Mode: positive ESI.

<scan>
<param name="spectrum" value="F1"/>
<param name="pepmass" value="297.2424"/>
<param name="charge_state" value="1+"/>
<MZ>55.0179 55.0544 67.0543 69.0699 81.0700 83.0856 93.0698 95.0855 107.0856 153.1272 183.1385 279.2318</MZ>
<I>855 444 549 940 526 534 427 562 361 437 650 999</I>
<label>"C3H3O+" "C4H7+" "C5H7+" "C5H9+" "C6H9+" "C6H11+" "C7H9+" "C7H11+" "C8H11+ loss of C10H22O3" "C10H17O+ loss of C8H16O2" "C11H19O2+ loss of C7H14O" "C18H31O2+ loss of H2O"</label>
</scan>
Ion formula C18H33O3+; adduct and structure open.

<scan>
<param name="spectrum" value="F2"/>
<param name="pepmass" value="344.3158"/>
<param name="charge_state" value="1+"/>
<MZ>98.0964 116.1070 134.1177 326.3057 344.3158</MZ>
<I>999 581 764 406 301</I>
<label>"C6H12N+" "C6H14NO+" "C6H16NO2+" "C20H40NO2+ loss of H2O" "precursor"</label>
</scan>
Ion C20H42NO3+, likely [M+H]+ of C20H41NO3; structure open. Class: Fatty Acyls.
Chance of each structure for C20H41NO3 [M+H]+: N,N-bis(2-hydroxypropyl)tetradecanamide, CCCCCCCCCCCCCC(=O)N(CC(C)O)CC(C)O (0.48) | none of these (0.52)

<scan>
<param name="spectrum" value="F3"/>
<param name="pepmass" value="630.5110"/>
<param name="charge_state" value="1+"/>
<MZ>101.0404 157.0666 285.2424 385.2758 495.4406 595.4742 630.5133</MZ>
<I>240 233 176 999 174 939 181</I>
<label>"" "" "C17H33O3+" "" "C31H59O4+ loss of C8H9NO" "" "precursor"</label>
</scan>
diacylglycerol; DG 14:0_22:6; C39H64O5; [M+NH4]+.

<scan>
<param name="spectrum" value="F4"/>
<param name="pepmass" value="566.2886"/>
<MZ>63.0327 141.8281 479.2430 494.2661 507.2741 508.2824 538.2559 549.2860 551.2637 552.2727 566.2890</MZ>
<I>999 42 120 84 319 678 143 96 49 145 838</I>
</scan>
Unknown.

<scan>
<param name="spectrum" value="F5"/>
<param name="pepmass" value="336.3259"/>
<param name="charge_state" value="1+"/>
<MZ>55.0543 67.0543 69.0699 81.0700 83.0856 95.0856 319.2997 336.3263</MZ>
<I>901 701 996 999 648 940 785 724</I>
<label>"C4H7+" "C5H7+" "C5H9+" "C6H9+" "C6H11+" "C7H11+" "C22H39O+ loss of NH3" "precursor"</label>
</scan>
Ion formula C22H42NO+; adduct and structure open.

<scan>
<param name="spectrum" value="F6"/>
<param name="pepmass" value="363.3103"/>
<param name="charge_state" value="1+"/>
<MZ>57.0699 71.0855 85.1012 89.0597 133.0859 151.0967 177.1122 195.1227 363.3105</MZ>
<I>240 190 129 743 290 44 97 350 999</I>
<label>"C4H9+" "C5H11+" "C6H13+" "" "" "C6H15O4+" "" "C8H19O5+ loss of C12H24" "precursor"</label>
</scan>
Level 2: 3,6,9,12-Tetraoxatetracosan-1-ol | C20H42O5 | [M+H]+ | CCCCCCCCCCCCOCCOCCOCCOCCO Chain isomers are possible. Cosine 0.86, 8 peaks.

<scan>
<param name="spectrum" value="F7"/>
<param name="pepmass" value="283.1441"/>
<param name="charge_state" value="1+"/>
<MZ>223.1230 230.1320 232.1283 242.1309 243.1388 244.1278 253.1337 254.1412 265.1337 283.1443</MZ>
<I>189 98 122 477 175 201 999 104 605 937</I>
<label>"C15H15N2+ loss of C2H4O2" "" "" "C16H18O2+•" "C16H19O2+ loss of CN2" "" "C16H17N2O+ loss of CH2O" "C16H18N2O+•" "C17H17N2O+ loss of H2O" "precursor"</label>
</scan>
Ion formula C17H19N2O2+; adduct and structure open.

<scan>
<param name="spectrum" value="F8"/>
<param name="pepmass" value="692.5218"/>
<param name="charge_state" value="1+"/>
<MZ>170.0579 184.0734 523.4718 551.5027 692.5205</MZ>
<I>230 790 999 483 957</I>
<label>"C4H13NO4P+" "C5H15NO4P+" "C33H63O4+ loss of C4H12NO4P" "C35H67O4+ loss of C2H8NO4P" "precursor"</label>
</scan>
Ion formula C37H75NO8P+; adduct and structure open. Class: Glycerophospholipids.

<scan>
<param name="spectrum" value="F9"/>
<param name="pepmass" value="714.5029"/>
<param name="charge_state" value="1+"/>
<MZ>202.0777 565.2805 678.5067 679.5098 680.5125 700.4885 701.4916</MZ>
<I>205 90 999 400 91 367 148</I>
<label>"" "" "C36H73NO8P+ loss of CHNa" "" "" "C36H72NNaO8P+ loss of CH2" ""</label>
</scan>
Ion C37H74NNaO8P+, likely [M+Na]+ of C37H74NO8P; structure open. Class: Glycerophospholipids. This ion alone may not settle the call.

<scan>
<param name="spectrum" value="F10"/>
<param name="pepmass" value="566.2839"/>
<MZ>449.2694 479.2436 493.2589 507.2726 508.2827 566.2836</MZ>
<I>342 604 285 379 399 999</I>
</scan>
Unassigned.

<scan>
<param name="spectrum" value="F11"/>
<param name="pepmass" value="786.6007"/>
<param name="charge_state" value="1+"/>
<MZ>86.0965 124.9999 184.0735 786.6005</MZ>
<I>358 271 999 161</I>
<label>"C5H12N+" "C2H6O4P+" "C5H15NO4P+" "precursor"</label>
</scan>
Ion formula C44H85NO8P+; adduct and structure open. Class: Glycerophospholipids.

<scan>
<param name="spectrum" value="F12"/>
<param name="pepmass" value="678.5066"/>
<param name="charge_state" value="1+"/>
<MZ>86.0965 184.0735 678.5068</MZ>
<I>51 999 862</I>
<label>"C5H12N+" "C5H15NO4P+" "precursor"</label>
</scan>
Ion C36H73NO8P+, likely [M+H]+ of C36H72NO8P; structure open. Class: Glycerophospholipids.

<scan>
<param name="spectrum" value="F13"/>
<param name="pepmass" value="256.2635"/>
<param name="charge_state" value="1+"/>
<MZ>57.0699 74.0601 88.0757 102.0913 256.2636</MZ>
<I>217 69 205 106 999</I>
<label>"C4H9+ loss of C12H25NO" "C3H8NO+ loss of C13H26" "C4H10NO+ loss of C12H24" "C5H12NO+ loss of C11H22" "precursor"</label>
</scan>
Ion C16H34NO+, likely [M+H]+ of C16H33NO; structure open.
Chance of each structure for C16H33NO [M+H]+: Palmitamide, CCCCCCCCCCCCCCCC(N)=O (0.44) | none of these (0.56)

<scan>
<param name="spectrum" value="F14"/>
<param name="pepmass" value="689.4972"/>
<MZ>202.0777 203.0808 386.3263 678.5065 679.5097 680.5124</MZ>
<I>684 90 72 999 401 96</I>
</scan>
No confident match or formula.

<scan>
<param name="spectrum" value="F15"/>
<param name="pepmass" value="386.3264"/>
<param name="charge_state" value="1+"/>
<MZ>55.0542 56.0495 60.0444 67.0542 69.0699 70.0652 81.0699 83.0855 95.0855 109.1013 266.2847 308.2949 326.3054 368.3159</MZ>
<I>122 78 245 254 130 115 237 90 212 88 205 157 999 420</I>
<label>"C4H7+" "C3H6N+" "C2H6NO+" "C5H7+" "C5H9+" "C4H8N+" "C6H9+" "C6H11+" "C7H11+" "C8H13+" "C18H36N+ loss of C4H8O4" "C20H38NO+ loss of C2H6O3" "C20H40NO2+ loss of C2H4O2" "C22H42NO3+ loss of H2O"</label>
</scan>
Ion formula C22H44NO4+; adduct and structure open. Class: Carboxylic acids and derivatives.

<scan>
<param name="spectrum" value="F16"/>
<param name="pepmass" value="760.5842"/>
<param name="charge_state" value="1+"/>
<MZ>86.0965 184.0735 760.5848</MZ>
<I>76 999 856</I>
<label>"C5H12N+" "C5H15NO4P+" "precursor"</label>
</scan>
Ion C42H83NO8P+, likely [M+H]+ of C42H82NO8P; structure open. Class: Glycerophospholipids.

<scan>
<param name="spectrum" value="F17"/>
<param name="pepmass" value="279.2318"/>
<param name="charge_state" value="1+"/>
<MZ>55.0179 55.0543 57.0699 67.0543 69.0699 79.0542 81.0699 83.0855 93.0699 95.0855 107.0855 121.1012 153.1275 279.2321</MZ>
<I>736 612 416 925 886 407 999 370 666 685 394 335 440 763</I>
<label>"C3H3O+" "C4H7+" "C4H9+" "C5H7+" "C5H9+" "C6H7+" "C6H9+ loss of C12H22O2" "C6H11+ loss of C12H20O2" "C7H9+ loss of C11H22O2" "C7H11+ loss of C11H20O2" "C8H11+ loss of C10H20O2" "C9H13+ loss of C9H18O2" "C10H17O+ loss of C8H14O" "precursor"</label>
</scan>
Ion formula C18H31O2+; adduct and structure open.

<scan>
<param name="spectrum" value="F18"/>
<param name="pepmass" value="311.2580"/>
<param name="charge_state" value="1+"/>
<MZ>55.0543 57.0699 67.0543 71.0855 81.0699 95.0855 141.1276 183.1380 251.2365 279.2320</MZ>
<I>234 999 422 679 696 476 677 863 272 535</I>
<label>"C4H7+" "C4H9+" "C5H7+" "C5H11+" "C6H9+" "C7H11+" "C9H17O+ loss of C10H18O2" "C11H19O2+ loss of C8H16O" "C17H31O+ loss of C2H4O2" "C18H31O2+ loss of CH4O"</label>
</scan>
Ion formula C19H35O3+; adduct and structure open.

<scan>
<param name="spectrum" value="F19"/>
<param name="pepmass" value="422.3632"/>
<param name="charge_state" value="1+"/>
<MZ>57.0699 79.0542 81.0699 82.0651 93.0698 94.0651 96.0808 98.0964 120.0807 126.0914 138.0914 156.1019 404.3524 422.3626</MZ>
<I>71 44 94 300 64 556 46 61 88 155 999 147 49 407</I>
<label>"C4H9+" "C6H7+" "C6H9+" "C5H8N+" "C7H9+" "C6H8N+" "C6H10N+" "C6H12N+" "C8H10N+" "C7H12NO+" "C8H12NO+" "C8H14NO2+" "C26H46NO2+ loss of H2O" "precursor"</label>
</scan>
Tentative composition C26H48NO3+. This ion alone may not settle the call.

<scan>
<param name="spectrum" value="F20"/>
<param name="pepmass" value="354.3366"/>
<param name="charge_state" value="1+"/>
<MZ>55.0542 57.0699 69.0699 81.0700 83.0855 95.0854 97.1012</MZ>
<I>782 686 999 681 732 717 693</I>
<label>"C4H7+" "C4H9+" "C5H9+" "C6H9+" "C6H11+" "C7H11+" "C7H13+"</label>
</scan>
Ion formula C22H44NO2+; adduct and structure open.

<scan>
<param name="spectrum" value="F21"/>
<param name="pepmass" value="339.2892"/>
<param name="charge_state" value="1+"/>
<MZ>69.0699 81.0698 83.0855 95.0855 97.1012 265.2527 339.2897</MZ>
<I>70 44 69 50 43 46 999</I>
<label>"C5H9+" "C6H9+" "C6H11+" "C7H11+" "C7H13+" "C18H33O+ loss of C3H6O2" "precursor"</label>
</scan>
Ion formula C21H39O3+; adduct and structure open.

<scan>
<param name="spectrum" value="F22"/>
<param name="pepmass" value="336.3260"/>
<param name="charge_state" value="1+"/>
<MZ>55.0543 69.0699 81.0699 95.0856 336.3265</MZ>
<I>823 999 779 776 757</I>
<label>"C4H7+" "C5H9+" "C6H9+" "C7H11+" "precursor"</label>
</scan>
Ion formula C22H42NO+; adduct and structure open.

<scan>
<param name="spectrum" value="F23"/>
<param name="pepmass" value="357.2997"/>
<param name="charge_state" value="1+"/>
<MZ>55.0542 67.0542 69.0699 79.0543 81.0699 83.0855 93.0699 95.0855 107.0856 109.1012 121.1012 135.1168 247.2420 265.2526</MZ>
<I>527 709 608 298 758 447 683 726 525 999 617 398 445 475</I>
<label>"C4H7+" "C5H7+" "C5H9+" "C6H7+" "C6H9+" "C6H11+" "C7H9+" "C7H11+" "C8H11+" "C8H13+" "C9H13+" "C10H15+" "C18H31+ loss of C3H10O4" "C18H33O+ loss of C3H8O3"</label>
</scan>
Ion formula C21H41O4+; adduct and structure open. Class: Glycerolipids.

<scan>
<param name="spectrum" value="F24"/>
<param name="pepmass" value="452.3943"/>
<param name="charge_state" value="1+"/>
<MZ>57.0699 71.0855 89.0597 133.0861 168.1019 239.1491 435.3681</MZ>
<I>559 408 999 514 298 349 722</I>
<label>"C4H9+" "C5H11+" "" "" "C9H14NO2+" "C10H23O6+" "C24H51O6+ loss of NH3"</label>
</scan>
Ion formula C24H54NO6+; adduct and structure open. Class: Organooxygen compounds.

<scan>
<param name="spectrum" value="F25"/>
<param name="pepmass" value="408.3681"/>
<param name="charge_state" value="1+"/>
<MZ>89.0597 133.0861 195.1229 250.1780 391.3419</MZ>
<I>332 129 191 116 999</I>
<label>"" "" "C8H19O5+" "" "C22H47O5+ loss of NH3"</label>
</scan>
Ion C22H50NO5+, likely [M+NH4]+ of C22H46O5; structure open. Class: Organooxygen compounds.
Chance of each structure for C22H46O5 [M+NH4]+: 2-[2-[2-(2-tetradecoxyethoxy)ethoxy]ethoxy]ethanol, CCCCCCCCCCCCCCOCCOCCOCCOCCO (0.46) | none of these (0.54)

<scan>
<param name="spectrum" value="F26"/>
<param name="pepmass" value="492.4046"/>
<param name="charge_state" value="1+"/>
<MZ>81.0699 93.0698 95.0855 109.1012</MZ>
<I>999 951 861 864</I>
<label>"C6H9+" "C7H9+" "C7H11+" "C8H13+"</label>
</scan>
Ion formula C30H54NO4+; adduct and structure open.

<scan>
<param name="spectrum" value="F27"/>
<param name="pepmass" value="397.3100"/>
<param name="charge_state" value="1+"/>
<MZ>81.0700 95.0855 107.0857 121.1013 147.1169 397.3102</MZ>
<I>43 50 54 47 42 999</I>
<label>"C6H9+" "C7H11+" "C8H11+" "C9H13+" "C11H15+" "precursor"</label>
</scan>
Ion formula C27H41O2+; adduct and structure open. Class: Steroids and steroid derivatives.

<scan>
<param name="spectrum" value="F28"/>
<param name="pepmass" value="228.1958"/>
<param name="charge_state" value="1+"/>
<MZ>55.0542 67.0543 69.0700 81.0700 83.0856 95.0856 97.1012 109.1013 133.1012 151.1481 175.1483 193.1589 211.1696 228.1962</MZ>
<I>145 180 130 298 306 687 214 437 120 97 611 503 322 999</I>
<label>"C4H7+ loss of C9H19NO2" "C5H7+ loss of C8H19NO2" "C5H9+ loss of C8H17NO2" "C6H9+ loss of C7H17NO2" "C6H11+ loss of C7H15NO2" "C7H11+ loss of C6H15NO2" "C7H13+ loss of C6H13NO2" "C8H13+ loss of C5H13NO2" "C10H13+ loss of C3H13NO2" "C11H19+ loss of C2H7NO2" "C13H19+ loss of 2 H2O + NH3" "C13H21O+ loss of H2O + NH3" "C13H23O2+ loss of NH3" "precursor"</label>
</scan>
Ion formula C13H26NO2+; adduct and structure open.

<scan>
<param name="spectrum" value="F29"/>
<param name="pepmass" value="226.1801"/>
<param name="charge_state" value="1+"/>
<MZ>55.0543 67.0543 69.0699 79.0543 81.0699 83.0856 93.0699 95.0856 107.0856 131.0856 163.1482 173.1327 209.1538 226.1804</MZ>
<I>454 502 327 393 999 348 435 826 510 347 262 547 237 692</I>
<label>"C4H7+ loss of C9H17NO2" "C5H7+ loss of C8H17NO2" "C5H9+ loss of C8H15NO2" "C6H7+ loss of C7H17NO2" "C6H9+ loss of C7H15NO2" "C6H11+ loss of C7H13NO2" "C7H9+ loss of C6H15NO2" "C7H11+ loss of C6H13NO2" "C8H11+ loss of C5H13NO2" "C10H11+ loss of C3H13NO2" "C12H19+ loss of CH5NO2" "C13H17+ loss of 2 H2O + NH3" "C13H21O2+ loss of NH3" "precursor"</label>
</scan>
Ion formula C13H24NO2+; adduct and structure open.

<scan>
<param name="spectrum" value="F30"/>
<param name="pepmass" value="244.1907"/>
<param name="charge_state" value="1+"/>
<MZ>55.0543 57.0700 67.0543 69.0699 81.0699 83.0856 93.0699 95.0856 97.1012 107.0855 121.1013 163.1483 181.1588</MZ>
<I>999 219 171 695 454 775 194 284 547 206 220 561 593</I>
<label>"C4H7+ loss of C9H19NO3" "C4H9+ loss of C9H17NO3" "C5H7+ loss of C8H19NO3" "C5H9+ loss of C8H17NO3" "C6H9+ loss of C7H17NO3" "C6H11+ loss of C7H15NO3" "C7H9+ loss of C6H17NO3" "C7H11+ loss of C6H15NO3" "C7H13+ loss of C6H13NO3" "C8H11+ loss of C5H15NO3" "C9H13+ loss of C4H13NO3" "C12H19+ loss of CH7NO3" "C12H21O+ loss of CH5NO2"</label>
</scan>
Ion formula C13H26NO3+; adduct and structure open. Class: Fatty Acyls.

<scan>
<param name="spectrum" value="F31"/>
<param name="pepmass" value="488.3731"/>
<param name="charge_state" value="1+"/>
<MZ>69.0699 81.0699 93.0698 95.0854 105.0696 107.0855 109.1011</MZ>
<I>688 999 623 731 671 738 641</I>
<label>"C5H9+" "C6H9+" "C7H9+" "C7H11+" "C8H9+" "C8H11+" "C8H13+"</label>
</scan>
Ion formula C30H50NO4+; adduct and structure open.

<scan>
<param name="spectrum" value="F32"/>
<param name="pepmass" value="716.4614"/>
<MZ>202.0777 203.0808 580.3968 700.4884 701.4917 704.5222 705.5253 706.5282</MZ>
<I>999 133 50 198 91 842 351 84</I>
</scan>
Not annotated.

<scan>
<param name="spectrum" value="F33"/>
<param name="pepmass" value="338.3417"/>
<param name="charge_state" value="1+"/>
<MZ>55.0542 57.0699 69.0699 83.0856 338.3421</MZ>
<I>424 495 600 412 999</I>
<label>"C4H7+" "C4H9+" "C5H9+" "C6H11+" "precursor"</label>
</scan>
Ion formula C22H44NO+; adduct and structure open.
